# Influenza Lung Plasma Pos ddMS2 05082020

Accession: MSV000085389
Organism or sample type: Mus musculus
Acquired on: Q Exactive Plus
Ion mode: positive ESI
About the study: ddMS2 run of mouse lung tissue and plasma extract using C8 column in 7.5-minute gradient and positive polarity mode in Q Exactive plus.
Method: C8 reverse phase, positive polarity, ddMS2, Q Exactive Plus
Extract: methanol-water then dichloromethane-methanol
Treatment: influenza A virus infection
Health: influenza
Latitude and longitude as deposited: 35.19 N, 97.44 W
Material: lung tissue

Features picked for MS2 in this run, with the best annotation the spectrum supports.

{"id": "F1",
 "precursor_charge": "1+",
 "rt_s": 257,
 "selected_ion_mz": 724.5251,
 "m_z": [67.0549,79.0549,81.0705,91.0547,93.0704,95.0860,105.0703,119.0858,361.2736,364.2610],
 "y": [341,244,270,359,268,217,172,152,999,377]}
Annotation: Lipid PE O-36:5 (C41H74NO7P, [M+H]+); chains and positions are not fixed. (p = 0.92).
Peak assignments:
- 364.2610: C18H39NO4P+
- 361.2736: C23H37O3+
- 119.0858: C9H11+
- 105.0703: C8H9+
- 95.0860: C7H11+
- 93.0704: C7H9+
- 91.0547: C7H7+
- 81.0705: C6H9+
- 79.0549: C6H7+
- 67.0549: C5H7+

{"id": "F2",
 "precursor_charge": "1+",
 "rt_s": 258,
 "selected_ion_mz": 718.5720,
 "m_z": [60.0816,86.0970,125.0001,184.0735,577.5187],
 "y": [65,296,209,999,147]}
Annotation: Level 3: PC O-32:1 | C40H80NO7P | [M+H]+. Sum composition; the individual chains are not resolved.
Peak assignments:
- 577.5187: C37H69O4+
- 184.0735: C5H15NO4P+
- 125.0001: C2H6O4P+
- 86.0970: C5H12N+
- 60.0816: C3H10N+

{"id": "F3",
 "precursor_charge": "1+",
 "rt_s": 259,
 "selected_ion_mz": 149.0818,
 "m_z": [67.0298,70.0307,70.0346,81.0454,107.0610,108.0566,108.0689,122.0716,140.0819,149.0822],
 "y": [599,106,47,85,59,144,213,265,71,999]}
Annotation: The ion is C7H9N4+. (p = 1.00).
Peak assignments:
- 149.0822: C7H9N4+ (precursor)
- 122.0716: C6H8N3+ (HCN lost)
- 108.0689: C6H8N2+•
- 108.0566: C5H6N3+ (C2H3N lost)
- 107.0610: C6H7N2+ (CH2N2 lost)
- 81.0454: C4H5N2+ (C3H4N2 lost)
- 67.0298: C3H3N2+ (C4H6N2 lost)
